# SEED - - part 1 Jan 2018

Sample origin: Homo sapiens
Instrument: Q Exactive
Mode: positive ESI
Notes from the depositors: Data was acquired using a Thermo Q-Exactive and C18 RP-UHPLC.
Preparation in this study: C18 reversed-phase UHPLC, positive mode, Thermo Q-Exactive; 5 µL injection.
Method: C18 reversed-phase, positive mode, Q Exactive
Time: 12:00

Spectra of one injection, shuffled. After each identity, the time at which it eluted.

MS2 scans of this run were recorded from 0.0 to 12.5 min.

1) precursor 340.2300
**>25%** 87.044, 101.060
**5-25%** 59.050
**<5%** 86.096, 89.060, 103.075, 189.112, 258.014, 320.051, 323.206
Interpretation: Formula C19H33NO2S ([M+H]+), rings plus double bonds: 4. No structure assigned. It comes off at 3.4 min.
Peak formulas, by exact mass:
  101.060 = C5H9O2+
  87.044 = C4H7O2+
  59.050 = C3H7O+

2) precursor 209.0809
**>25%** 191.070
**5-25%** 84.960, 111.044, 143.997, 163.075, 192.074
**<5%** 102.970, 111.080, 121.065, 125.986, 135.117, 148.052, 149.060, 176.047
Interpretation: Likely formula C11H12O4 ([M+H]+, ion C11H13O4+). It comes off at 3.5 min.
Peak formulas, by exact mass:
  191.070 = C11H11O3+ (H2O lost)
  163.075 = C10H11O2+ (CH2O2 lost)
  111.044 = C6H7O2+ (C5H6O2 lost)
Structure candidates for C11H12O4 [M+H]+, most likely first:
  3,5-Dimethoxycinnamic acid, COc1cc(C=CC(=O)O)cc(OC)c1 (0.06)
  2,5-Dimethoxycinnamic acid, COc1ccc(OC)c(C=CC(=O)O)c1 (0.05)
  3,4-Dimethoxycinnamic acid, COc1ccc(C=CC(=O)O)cc1OC (0.03)
  something else (0.86)

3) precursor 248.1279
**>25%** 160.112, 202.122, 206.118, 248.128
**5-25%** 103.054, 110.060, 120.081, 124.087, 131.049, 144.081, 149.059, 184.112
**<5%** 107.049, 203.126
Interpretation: Likely formula C14H17NO3 ([M+H]+, ion C14H18NO3+). Likely class: Carboxylic acids and derivatives. It comes off at 4.0 min.
Peak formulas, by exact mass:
  248.128 = C14H18NO3+ precursor
  206.118 = C12H16NO2+ (C2H2O lost)
  202.122 = C13H16NO+ (CH2O2 lost)
  184.112 = C13H14N+ (CH2O2 + H2O lost)
  160.112 = C11H14N+ (C3H4O3 lost)
  149.059 = C9H9O2+ (C5H9NO lost)
  144.081 = C10H10N+
  131.049 = C9H7O+
  120.081 = C8H10N+
  110.060 = C6H8NO+
  107.049 = C7H7O+
  103.054 = C8H7+
Structure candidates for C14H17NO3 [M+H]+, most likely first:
  2-(4-oxopent-2-en-2-ylamino)-3-phenylpropanoic acid, CC(=O)C=C(C)NC(Cc1ccccc1)C(=O)O (0.44)
  something else (0.56)

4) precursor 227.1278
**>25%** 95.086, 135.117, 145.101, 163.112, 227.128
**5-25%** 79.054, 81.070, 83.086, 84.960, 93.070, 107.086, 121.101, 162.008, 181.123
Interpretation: Likely formula C12H18O4 ([M+H]+, ion C12H19O4+). It comes off at 3.9 min.
Peak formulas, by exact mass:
  227.128 = C12H19O4+ precursor
  181.123 = C11H17O2+ (CH2O2 lost)
  163.112 = C11H15O+ (CH2O2 + H2O lost)
  145.101 = C11H13+ (CH6O4 lost)
  135.117 = C10H15+ (C2H4O4 lost)
  121.101 = C9H13+
  107.086 = C8H11+
  95.086 = C7H11+
  93.070 = C7H9+
  83.086 = C6H11+
  81.070 = C6H9+
  79.054 = C6H7+

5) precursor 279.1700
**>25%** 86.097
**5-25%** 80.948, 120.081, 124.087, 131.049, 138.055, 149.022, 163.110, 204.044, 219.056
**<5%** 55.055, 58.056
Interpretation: Likely formula C15H22N2O3 ([M+H]+, ion C15H23N2O3+). Likely class: Carboxylic acids and derivatives. It comes off at 3.2 min.
Peak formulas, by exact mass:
  149.022 = C8H5O3+
  138.055 = C7H8NO2+
  131.049 = C9H7O+
  120.081 = C8H10N+
  86.097 = C5H12N+
  55.055 = C4H7+
Structure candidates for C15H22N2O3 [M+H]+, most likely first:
  H-Ile-Phe, CCC(C)C(N)C(=O)NC(Cc1ccccc1)C(=O)O (0.16)
  H-Leu-Phe-OH, CC(C)CC(N)C(=O)NC(Cc1ccccc1)C(=O)O (0.12)
  something else (0.72)

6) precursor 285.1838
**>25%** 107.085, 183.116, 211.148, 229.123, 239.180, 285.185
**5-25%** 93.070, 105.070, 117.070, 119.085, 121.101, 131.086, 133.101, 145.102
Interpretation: Composition C19H25O2+; not identified further. It comes off at 3.7 min.
Peak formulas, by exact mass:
  285.185 = C19H25O2+ precursor
  239.180 = C18H23+ (CH2O2 lost)
  229.123 = C15H17O2+ (C4H8 lost)
  211.148 = C16H19+ (C3H6O2 lost)
  183.116 = C14H15+
  145.102 = C11H13+
  133.101 = C10H13+
  131.086 = C10H11+
  121.101 = C9H13+
  119.085 = C9H11+
  117.070 = C9H9+
  107.085 = C8H11+
  105.070 = C8H9+
  93.070 = C7H9+

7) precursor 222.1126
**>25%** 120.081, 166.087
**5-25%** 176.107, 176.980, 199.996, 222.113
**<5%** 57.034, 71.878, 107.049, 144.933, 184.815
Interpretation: [M+H]+ of C12H15NO3; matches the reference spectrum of CCC(=O)NC(Cc1ccccc1)C(=O)O. It comes off at 3.1 min.
Peak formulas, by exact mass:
  222.113 = C12H16NO3+ precursor
  176.107 = C11H14NO+ (CH2O2 lost)
  166.087 = C9H12NO2+ (C3H4O lost)
  120.081 = C8H10N+ phenylalanine immonium
  57.034 = C3H5O+

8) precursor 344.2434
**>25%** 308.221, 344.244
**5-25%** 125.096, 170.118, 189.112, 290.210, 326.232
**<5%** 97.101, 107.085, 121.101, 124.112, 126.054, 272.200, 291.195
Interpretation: Composition C18H34NO5+; not identified further. It comes off at 3.5 min.
Peak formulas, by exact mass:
  344.244 = C18H34NO5+ precursor
  326.232 = C18H32NO4+ (H2O lost)
  308.221 = C18H30NO3+ (2 H2O lost)
  291.195 = C18H27O3+ (2 H2O + NH3 lost)
  290.210 = C18H28NO2+ (3 H2O lost)
  272.200 = C18H26NO+ (H8O4 lost)
  189.112 = C9H17O4+
  170.118 = C9H16NO2+
  126.054 = C6H8NO2+
  125.096 = C8H13O+
  124.112 = C8H14N+
  121.101 = C9H13+
  107.085 = C8H11+
  97.101 = C7H13+

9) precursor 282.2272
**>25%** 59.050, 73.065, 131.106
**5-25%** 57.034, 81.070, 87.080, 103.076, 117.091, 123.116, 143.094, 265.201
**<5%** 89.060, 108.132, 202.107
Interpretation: Likely formula C13H28O5 ([M+NH4]+, ion C13H32NO5+). Likely class: Organooxygen compounds. It comes off at 3.4 min.
Peak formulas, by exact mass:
  265.201 = C13H29O5+ (NH3 lost)
  131.106 = C7H15O2+
  123.116 = C9H15+
  117.091 = C6H13O2+
  103.076 = C5H11O2+
  89.060 = C4H9O2+
  87.080 = C5H11O+
  81.070 = C6H9+
  73.065 = C4H9O+
  59.050 = C3H7O+
  57.034 = C3H5O+
Structure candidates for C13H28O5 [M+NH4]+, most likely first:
  3-[3-[3-(3-methoxypropoxy)propoxy]propoxy]propan-1-ol, COCCCOCCCOCCCOCCCO (0.13)
  CCOCCOCCCOCCCOCCOC (in silico) (0.05)
  COCCCOCCCOCCCOCCOC (in silico) (0.03)
  something else (0.79)

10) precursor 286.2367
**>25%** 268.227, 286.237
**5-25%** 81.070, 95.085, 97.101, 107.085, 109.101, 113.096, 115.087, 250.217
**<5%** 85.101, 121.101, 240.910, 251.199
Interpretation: Best ion formula, uncertain: C16H32NO3+. It comes off at 4.0 min.
Peak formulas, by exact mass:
  286.237 = C16H32NO3+ precursor
  268.227 = C16H30NO2+ (H2O lost)
  251.199 = C16H27O2+ (H2O + NH3 lost)
  250.217 = C16H28NO+ (2 H2O lost)
  121.101 = C9H13+
  113.096 = C7H13O+
  109.101 = C8H13+
  107.085 = C8H11+
  97.101 = C7H13+
  95.085 = C7H11+
  85.101 = C6H13+
  81.070 = C6H9+

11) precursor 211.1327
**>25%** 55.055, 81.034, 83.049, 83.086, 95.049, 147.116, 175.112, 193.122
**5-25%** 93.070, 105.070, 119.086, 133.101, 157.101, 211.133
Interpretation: Composition C12H19O3+; not identified further. It comes off at 4.6 min.
Peak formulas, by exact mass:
  211.133 = C12H19O3+ precursor
  193.122 = C12H17O2+ (H2O lost)
  175.112 = C12H15O+ (2 H2O lost)
  157.101 = C12H13+ (3 H2O lost)
  147.116 = C11H15+ (CH2O2 + H2O lost)
  133.101 = C10H13+ (C2H6O3 lost)
  119.086 = C9H11+ (C3H8O3 lost)
  105.070 = C8H9+
  95.049 = C6H7O+
  93.070 = C7H9+
  83.086 = C6H11+
  83.049 = C5H7O+
  81.034 = C5H5O+
  55.055 = C4H7+
Structure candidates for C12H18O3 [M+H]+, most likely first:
  2-furan-octanoic acid, O=C(O)CCCCCCCc1ccco1 (0.47)
  something else (0.53)

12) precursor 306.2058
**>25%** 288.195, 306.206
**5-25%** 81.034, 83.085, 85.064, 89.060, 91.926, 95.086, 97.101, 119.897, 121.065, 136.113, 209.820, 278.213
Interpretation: Composition C18H28NO3+; not identified further. It comes off at 4.2 min.
Peak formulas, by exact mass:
  306.206 = C18H28NO3+ precursor
  288.195 = C18H26NO2+ (H2O lost)
  136.113 = C9H14N+
  121.065 = C8H9O+
  97.101 = C7H13+
  95.086 = C7H11+
  83.085 = C6H11+
  81.034 = C5H5O+

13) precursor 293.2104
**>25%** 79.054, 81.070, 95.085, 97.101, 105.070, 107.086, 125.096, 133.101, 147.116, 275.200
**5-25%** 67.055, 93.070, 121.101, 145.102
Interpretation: Composition C18H29O3+; not identified further. Likely class: Fatty Acyls. It comes off at 4.2 min.
Peak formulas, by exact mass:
  275.200 = C18H27O2+ (H2O lost)
  147.116 = C11H15+
  145.102 = C11H13+
  133.101 = C10H13+
  125.096 = C8H13O+
  121.101 = C9H13+
  107.086 = C8H11+
  105.070 = C8H9+
  97.101 = C7H13+
  95.085 = C7H11+
  93.070 = C7H9+
  81.070 = C6H9+
  79.054 = C6H7+
  67.055 = C5H7+

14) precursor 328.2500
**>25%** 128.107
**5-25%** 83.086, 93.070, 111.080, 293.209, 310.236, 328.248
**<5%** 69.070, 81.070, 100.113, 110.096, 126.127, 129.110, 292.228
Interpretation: Composition C18H34NO4+; not identified further. It comes off at 3.9 min.
Peak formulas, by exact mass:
  328.248 = C18H34NO4+ precursor
  128.107 = C7H14NO+
  111.080 = C7H11O+
  93.070 = C7H9+
  83.086 = C6H11+

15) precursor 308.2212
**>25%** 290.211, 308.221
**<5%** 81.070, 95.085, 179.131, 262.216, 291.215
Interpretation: Likely formula C18H29NO3 ([M+H]+, ion C18H30NO3+). It comes off at 4.0 min.
Peak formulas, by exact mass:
  308.221 = C18H30NO3+ precursor
  290.211 = C18H28NO2+ (H2O lost)
  262.216 = C17H28NO+ (CH2O2 lost)
Structure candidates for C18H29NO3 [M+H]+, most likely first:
  1-hydroxy-12-(5-hydroxy-6-methylpyridin-2-yl)dodecan-6-one, Cc1nc(CCCCCCC(=O)CCCCCO)ccc1O (0.06)
  12-(4-hydroxyanilino)dodecanoic acid, O=C(O)CCCCCCCCCCCNc1ccc(O)cc1 (0.04)
  O=C(O)CC1(CN2CC3(CCCCC3)CC2=O)CCCCC1 (0.03)
  something else (0.87)

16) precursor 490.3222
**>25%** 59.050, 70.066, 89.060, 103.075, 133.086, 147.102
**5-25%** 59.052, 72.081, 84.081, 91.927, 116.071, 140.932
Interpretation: Composition C21H48NO11+; not identified further. Likely class: Organooxygen compounds. It comes off at 3.0 min.
Peak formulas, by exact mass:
  147.102 = C7H15O3+
  133.086 = C6H13O3+
  103.075 = C5H11O2+
  89.060 = C4H9O2+
  59.050 = C3H7O+

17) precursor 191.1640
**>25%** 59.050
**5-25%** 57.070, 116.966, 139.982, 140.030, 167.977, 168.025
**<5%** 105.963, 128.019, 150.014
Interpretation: Likely formula C10H22O3 ([M+H]+, ion C10H23O3+). Likely class: Organooxygen compounds. It comes off at 4.0 min.
Peak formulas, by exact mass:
  59.050 = C3H7O+
  57.070 = C4H9+
Structure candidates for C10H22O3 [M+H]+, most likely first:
  1-(1-butoxypropan-2-yloxy)propan-2-ol, CCCCOCC(C)OCC(C)O (0.21)
  3-(3-butoxypropoxy)propan-1-ol, CCCCOCCCOCCCO (in silico) (0.05)
  2-(2-butoxypropoxy)propan-1-ol, CCCCOC(C)COC(C)CO (0.04)
  something else (0.70)

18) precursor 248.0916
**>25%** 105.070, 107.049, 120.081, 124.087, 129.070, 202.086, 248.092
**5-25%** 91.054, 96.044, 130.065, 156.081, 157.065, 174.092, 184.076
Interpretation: Formula only (level 4): C13H13NO4, [M+H]+. It comes off at 3.1 min.
Peak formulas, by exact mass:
  248.092 = C13H14NO4+ precursor
  202.086 = C12H12NO2+ (CH2O2 lost)
  184.076 = C12H10NO+ (CH2O2 + H2O lost)
  174.092 = C11H12NO+ (C2H2O3 lost)
  157.065 = C11H9O+ (C2H5NO3 lost)
  156.081 = C11H10N+ (C2H4O4 lost)
  130.065 = C9H8N+
  129.070 = C10H9+
  120.081 = C8H10N+
  107.049 = C7H7O+
  105.070 = C8H9+
  96.044 = C5H6NO+
  91.054 = C7H7+

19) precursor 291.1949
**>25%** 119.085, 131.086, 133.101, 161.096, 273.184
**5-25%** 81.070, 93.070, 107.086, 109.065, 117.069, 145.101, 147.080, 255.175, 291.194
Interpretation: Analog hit: FA 18:2;O3 | [M+H-2H2O]+ | delta -2.0157 | -H2. Ion formula C18H27O3+. The formula is firmer than the structure. It comes off at 4.5 min.
Peak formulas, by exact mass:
  291.194 = C18H27O3+ precursor
  273.184 = C18H25O2+ (H2O lost)
  255.175 = C18H23O+ (2 H2O lost)
  161.096 = C11H13O+
  147.080 = C10H11O+
  145.101 = C11H13+
  133.101 = C10H13+
  131.086 = C10H11+
  119.085 = C9H11+
  117.069 = C9H9+
  109.065 = C7H9O+
  107.086 = C8H11+
  93.070 = C7H9+
  81.070 = C6H9+

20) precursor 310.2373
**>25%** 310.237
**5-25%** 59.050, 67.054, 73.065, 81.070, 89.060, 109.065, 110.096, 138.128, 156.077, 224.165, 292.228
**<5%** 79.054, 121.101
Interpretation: Composition C18H32NO3+; not identified further. It comes off at 3.5 min.
Peak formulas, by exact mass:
  310.237 = C18H32NO3+ precursor
  292.228 = C18H30NO2+ (H2O lost)
  224.165 = C13H22NO2+ (C5H10O lost)
  138.128 = C9H16N+
  121.101 = C9H13+
  110.096 = C7H12N+
  109.065 = C7H9O+
  81.070 = C6H9+
  79.054 = C6H7+
  73.065 = C4H9O+
  67.054 = C5H7+
  59.050 = C3H7O+

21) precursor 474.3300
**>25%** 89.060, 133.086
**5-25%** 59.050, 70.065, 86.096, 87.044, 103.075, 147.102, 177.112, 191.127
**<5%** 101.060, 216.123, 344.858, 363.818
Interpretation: Likely formula C21H44O10 ([M+NH4]+, ion C21H48NO10+). Likely class: Organooxygen compounds. It comes off at 3.3 min.
Peak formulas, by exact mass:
  216.123 = C10H18NO4+
  191.127 = C9H19O4+
  177.112 = C8H17O4+
  147.102 = C7H15O3+
  133.086 = C6H13O3+
  103.075 = C5H11O2+
  101.060 = C5H9O2+
  89.060 = C4H9O2+
  87.044 = C4H7O2+
  59.050 = C3H7O+
Structure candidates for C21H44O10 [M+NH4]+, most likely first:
  CCOCCOCCOCCOCCOCCOCCOCCOCCOCCOC (0.12)
  something else (0.88)

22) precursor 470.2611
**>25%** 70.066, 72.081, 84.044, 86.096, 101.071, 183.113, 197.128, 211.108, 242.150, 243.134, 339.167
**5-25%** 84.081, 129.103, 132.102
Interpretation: Likely formula C21H35N5O7 ([M+H]+, ion C21H36N5O7+). Likely class: Polypeptides. It comes off at 3.0 min.
Peak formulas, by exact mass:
  339.167 = C15H23N4O5+
  243.134 = C11H19N2O4+
  242.150 = C11H20N3O3+
  211.108 = C10H15N2O3+
  197.128 = C10H17N2O2+
  183.113 = C9H15N2O2+
  132.102 = C6H14NO2+
  129.103 = C6H13N2O+
  101.071 = C4H9N2O+
  86.096 = C5H12N+
  84.081 = C5H10N+
  84.044 = C4H6NO+
  72.081 = C4H10N+
  70.066 = C4H8N+

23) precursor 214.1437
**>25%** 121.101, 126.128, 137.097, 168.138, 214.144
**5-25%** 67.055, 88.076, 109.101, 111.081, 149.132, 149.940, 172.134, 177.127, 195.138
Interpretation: Likely formula C11H19NO3 ([M+H]+, ion C11H20NO3+). Likely class: Carboxylic acids and derivatives. It comes off at 3.8 min.
Peak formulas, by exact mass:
  214.144 = C11H20NO3+ precursor
  172.134 = C9H18NO2+ (C2H2O lost)
  168.138 = C10H18NO+ (CH2O2 lost)
  137.097 = C9H13O+ (C2H7NO2 lost)
  126.128 = C8H16N+ (C3H4O3 lost)
  121.101 = C9H13+ (C2H7NO3 lost)
  111.081 = C7H11O+
  109.101 = C8H13+
  88.076 = C4H10NO+
  67.055 = C5H7+

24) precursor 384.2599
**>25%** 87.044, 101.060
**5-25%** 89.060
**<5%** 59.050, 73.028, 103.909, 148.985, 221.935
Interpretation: Likely formula C17H34O8 ([M+NH4]+, ion C17H38NO8+). It comes off at 3.5 min.
Peak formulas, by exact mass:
  101.060 = C5H9O2+
  89.060 = C4H9O2+
  87.044 = C4H7O2+
  59.050 = C3H7O+
Structure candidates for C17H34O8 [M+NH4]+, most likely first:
  CC(=O)OCCOCCOCCOCCOCCOCCOC(C)C (0.18)
  something else (0.82)

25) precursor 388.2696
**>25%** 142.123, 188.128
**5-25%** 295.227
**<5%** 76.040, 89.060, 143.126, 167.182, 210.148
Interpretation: Formula only (level 4): ion C20H38NO6+; adduct uncertain. It comes off at 4.2 min.
Peak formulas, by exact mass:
  295.227 = C18H31O3+ (C2H7NO3 lost)
  210.148 = C12H20NO2+
  188.128 = C9H18NO3+
  142.123 = C8H16NO+
